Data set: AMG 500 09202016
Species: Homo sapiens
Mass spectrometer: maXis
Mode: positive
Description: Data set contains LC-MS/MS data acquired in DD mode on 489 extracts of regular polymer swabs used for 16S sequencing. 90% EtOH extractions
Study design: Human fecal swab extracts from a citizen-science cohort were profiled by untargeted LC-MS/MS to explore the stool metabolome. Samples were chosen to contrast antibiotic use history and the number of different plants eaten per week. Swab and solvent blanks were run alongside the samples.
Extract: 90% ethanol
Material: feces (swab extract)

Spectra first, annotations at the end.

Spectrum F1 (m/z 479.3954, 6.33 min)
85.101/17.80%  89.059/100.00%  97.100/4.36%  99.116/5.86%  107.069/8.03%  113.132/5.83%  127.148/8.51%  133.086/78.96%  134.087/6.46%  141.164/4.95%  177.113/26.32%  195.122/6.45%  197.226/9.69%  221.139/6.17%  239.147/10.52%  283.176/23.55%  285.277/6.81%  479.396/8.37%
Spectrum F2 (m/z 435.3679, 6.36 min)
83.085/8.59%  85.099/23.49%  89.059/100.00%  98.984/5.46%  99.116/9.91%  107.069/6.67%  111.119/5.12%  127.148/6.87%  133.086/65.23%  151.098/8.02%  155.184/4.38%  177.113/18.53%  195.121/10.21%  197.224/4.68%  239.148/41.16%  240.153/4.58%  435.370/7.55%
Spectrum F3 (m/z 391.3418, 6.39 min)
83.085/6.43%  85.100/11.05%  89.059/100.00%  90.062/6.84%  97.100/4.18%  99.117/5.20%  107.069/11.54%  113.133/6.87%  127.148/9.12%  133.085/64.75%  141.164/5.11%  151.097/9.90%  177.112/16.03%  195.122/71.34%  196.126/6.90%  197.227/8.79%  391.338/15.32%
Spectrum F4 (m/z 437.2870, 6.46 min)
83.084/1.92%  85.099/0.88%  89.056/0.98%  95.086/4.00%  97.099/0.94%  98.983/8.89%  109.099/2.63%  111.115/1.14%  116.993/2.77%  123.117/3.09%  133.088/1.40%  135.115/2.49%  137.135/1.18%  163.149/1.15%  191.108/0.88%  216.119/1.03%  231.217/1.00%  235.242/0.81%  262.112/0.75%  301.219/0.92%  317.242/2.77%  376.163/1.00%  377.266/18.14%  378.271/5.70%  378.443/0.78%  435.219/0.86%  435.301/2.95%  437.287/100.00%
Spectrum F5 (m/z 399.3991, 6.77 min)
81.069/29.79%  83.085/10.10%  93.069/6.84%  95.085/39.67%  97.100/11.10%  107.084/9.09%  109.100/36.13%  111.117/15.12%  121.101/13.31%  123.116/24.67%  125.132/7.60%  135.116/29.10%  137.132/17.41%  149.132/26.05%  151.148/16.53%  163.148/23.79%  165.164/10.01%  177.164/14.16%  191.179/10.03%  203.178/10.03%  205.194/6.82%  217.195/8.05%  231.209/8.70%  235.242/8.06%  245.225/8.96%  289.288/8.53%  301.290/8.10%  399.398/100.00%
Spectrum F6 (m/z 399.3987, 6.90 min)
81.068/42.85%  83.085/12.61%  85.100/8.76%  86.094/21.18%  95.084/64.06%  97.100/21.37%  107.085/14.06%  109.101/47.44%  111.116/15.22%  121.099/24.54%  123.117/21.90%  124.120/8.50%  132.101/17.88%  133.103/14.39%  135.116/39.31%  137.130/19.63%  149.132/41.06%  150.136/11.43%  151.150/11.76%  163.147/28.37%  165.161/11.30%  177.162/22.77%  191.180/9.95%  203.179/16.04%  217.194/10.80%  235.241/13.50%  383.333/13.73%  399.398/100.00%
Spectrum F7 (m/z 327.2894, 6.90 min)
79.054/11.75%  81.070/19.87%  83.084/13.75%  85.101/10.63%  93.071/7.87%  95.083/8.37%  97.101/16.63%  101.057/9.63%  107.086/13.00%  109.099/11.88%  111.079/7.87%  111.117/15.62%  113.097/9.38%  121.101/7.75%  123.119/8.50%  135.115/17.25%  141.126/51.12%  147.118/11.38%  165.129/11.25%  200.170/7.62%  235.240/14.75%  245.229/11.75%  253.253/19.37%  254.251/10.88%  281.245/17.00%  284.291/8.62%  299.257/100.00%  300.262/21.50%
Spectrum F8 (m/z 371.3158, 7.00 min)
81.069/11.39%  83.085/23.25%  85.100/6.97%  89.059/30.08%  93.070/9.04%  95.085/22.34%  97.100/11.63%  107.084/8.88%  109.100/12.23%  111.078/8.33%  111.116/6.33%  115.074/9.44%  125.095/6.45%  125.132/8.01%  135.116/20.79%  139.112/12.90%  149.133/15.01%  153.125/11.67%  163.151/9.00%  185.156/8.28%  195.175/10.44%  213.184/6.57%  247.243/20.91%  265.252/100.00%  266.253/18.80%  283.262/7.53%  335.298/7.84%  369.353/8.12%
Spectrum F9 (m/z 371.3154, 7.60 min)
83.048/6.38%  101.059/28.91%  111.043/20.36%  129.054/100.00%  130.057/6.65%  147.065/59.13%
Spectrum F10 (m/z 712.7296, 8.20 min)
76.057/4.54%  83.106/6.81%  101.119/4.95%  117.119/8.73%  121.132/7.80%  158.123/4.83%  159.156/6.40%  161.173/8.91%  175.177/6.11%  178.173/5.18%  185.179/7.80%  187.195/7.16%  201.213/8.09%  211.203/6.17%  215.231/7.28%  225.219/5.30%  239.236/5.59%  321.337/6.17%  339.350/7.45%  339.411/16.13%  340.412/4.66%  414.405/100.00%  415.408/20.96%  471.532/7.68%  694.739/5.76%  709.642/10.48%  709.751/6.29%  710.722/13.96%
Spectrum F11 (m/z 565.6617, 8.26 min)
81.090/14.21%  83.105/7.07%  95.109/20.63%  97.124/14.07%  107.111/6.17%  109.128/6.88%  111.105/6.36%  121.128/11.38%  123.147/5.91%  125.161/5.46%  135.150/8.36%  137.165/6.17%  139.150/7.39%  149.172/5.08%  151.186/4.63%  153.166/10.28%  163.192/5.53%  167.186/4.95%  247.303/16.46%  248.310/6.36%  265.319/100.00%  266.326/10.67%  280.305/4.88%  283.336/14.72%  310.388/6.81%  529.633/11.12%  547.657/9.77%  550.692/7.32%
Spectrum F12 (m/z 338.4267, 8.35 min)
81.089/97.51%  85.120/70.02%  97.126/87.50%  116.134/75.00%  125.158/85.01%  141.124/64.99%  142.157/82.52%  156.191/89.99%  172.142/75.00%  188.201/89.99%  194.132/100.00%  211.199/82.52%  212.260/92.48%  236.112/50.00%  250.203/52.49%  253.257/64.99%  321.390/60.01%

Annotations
F1 (479.3954): Ion C26H55O7+, likely [M+H]+ of C26H54O7; structure open. Likely class: Organooxygen compounds. Confidence 0.98.
Peaks:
- m/z 85.101 C6H13+
- m/z 99.116 C7H15+
- m/z 107.069 C4H11O3+
- m/z 113.132 C8H17+
- m/z 127.148 C9H19+
- m/z 141.164 C10H21+
- m/z 195.122 C8H19O5+
- m/z 197.226 C14H29+
- m/z 239.147 C10H23O6+
- m/z 285.277 C18H37O2+
- m/z 479.396 precursor
Candidates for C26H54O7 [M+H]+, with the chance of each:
- 0.47 3,6,9,12,15,18-Hexaoxadotriacontan-1-ol, CCCCCCCCCCCCCCOCCOCCOCCOCCOCCOCCO
- 0.53 something else
F2 (435.3679): Ion C24H51O6+, likely [M+H]+ of C24H50O6; structure open. Likely class: Organooxygen compounds. Confidence 0.98.
Peaks:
- m/z 83.085 C6H11+
- m/z 99.116 C7H15+
- m/z 107.069 C4H11O3+
- m/z 127.148 C9H19+
- m/z 195.121 C8H19O5+
- m/z 239.148 C10H23O6+
- m/z 435.370 precursor
Candidates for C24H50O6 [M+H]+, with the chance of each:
- 0.47 CCCCCCCCCCCCCCOCCOCCOCCOCCOCCO
- 0.53 something else
F3 (391.3418): Ion C22H47O5+, likely [M+H]+ of C22H46O5; structure open. Likely class: Organooxygen compounds. Confidence 0.99.
Peaks:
- m/z 83.085 C6H11+
- m/z 97.100 C7H13+
- m/z 99.117 C7H15+
- m/z 107.069 C4H11O3+
- m/z 127.148 C9H19+
- m/z 195.122 C8H19O5+
- m/z 391.338 precursor
Candidates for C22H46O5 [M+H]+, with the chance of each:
- 0.48 2-[2-[2-(2-tetradecoxyethoxy)ethoxy]ethoxy]ethanol, CCCCCCCCCCCCCCOCCOCCOCCOCCO
- 0.52 something else
F4 (437.2870): Composition C23H42NaO6+; not identified further. Confidence 0.92.
Peaks:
- m/z 95.086 C7H11+
- m/z 123.117 C9H15+
- m/z 437.287 precursor
F5 (399.3991): Composition C29H51+; not identified further. Likely class: Steroids and steroid derivatives. Confidence 0.92.
Peaks:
- m/z 81.069 C6H9+
- m/z 83.085 C6H11+
- m/z 93.069 C7H9+
- m/z 95.085 C7H11+
- m/z 97.100 C7H13+
- m/z 107.084 C8H11+
- m/z 109.100 C8H13+
- m/z 111.117 C8H15+
- m/z 121.101 C9H13+
- m/z 123.116 C9H15+
- m/z 125.132 C9H17+
- m/z 135.116 C10H15+
- m/z 137.132 C10H17+
- m/z 149.132 C11H17+
- m/z 151.148 C11H19+
- m/z 163.148 C12H19+
- m/z 165.164 C12H21+
- m/z 177.164 C13H21+
- m/z 191.179 C14H23+
- m/z 203.178 C15H23+
- m/z 205.194 C15H25+
- m/z 231.209 C17H27+
- m/z 245.225 C18H29+
- m/z 289.288 C21H37+
- m/z 399.398 precursor
F6 (399.3987): Composition C29H51+; not identified further. Likely class: Steroids and steroid derivatives. Confidence 0.92.
Peaks:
- m/z 83.085 C6H11+
- m/z 85.100 C6H13+
- m/z 95.084 C7H11+
- m/z 97.100 C7H13+
- m/z 107.085 C8H11+
- m/z 109.101 C8H13+
- m/z 111.116 C8H15+
- m/z 123.117 C9H15+
- m/z 135.116 C10H15+
- m/z 149.132 C11H17+
- m/z 163.147 C12H19+
- m/z 177.162 C13H21+
- m/z 203.179 C15H23+
- m/z 217.194 C16H25+
- m/z 235.241 C17H31+
- m/z 399.398 precursor
F7 (327.2894): Ion C20H39O3+, likely [M+H]+ of C20H38O3; structure open. Confidence 0.94.
Peaks:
- m/z 79.054 C6H7+
- m/z 81.070 C6H9+
- m/z 83.084 C6H11+
- m/z 85.101 C6H13+
- m/z 97.101 C7H13+
- m/z 111.079 C7H11O+
- m/z 111.117 C8H15+
- m/z 121.101 C9H13+
- m/z 141.126 C9H17O+
- m/z 235.240 C17H31+ (loss of C3H8O3)
- m/z 281.245 C18H33O2+ (loss of C2H6O)
- m/z 299.257 C18H35O3+ (loss of C2H4)
Candidates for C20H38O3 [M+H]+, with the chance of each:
- 0.25 ethyl 10-oxooctadecanoate, CCCCCCCCC(=O)CCCCCCCCC(=O)OCC
- 0.75 something else
F8 (371.3158): Ion C22H43O4+, likely [M+H]+ of C22H42O4; structure open. Likely class: Fatty Acyls.
Peaks:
- m/z 81.069 C6H9+
- m/z 83.085 C6H11+
- m/z 93.070 C7H9+
- m/z 95.085 C7H11+
- m/z 97.100 C7H13+
- m/z 109.100 C8H13+
- m/z 111.116 C8H15+
- m/z 125.095 C8H13O+
- m/z 125.132 C9H17+
- m/z 135.116 C10H15+
- m/z 139.112 C9H15O+
- m/z 149.133 C11H17+
- m/z 213.184 C13H25O2+
- m/z 265.252 C18H33O+
- m/z 283.262 C18H35O2+ (loss of C4H8O2)
Candidates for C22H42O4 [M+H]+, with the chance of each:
- 0.09 12-butanoyloxyoctadecanoic acid, CCCCCCC(CCCCCCCCCCC(=O)O)OC(=O)CCC
- 0.06 9-butanoyloxyoctadecanoic acid, CCCCCCCCCC(CCCCCCCC(=O)O)OC(=O)CCC
- 0.85 something else
F9 (371.3154): [M+H]+, C22H42O4, CCCCC(CC)COC(=O)CCCCC(=O)OCC(CC)CCCC, Di(2-ethylhexyl) adipate [level 2]. Class: Lipids and lipid-like molecules / Fatty Acyls.
Peaks:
- m/z 101.059 C5H9O2+
- m/z 111.043 C6H7O2+
- m/z 129.054 C6H9O3+
- m/z 147.065 C6H11O4+
F10 (712.7296): No annotation.
F11 (565.6617): Unknown.
F12 (338.4267): Not annotated.
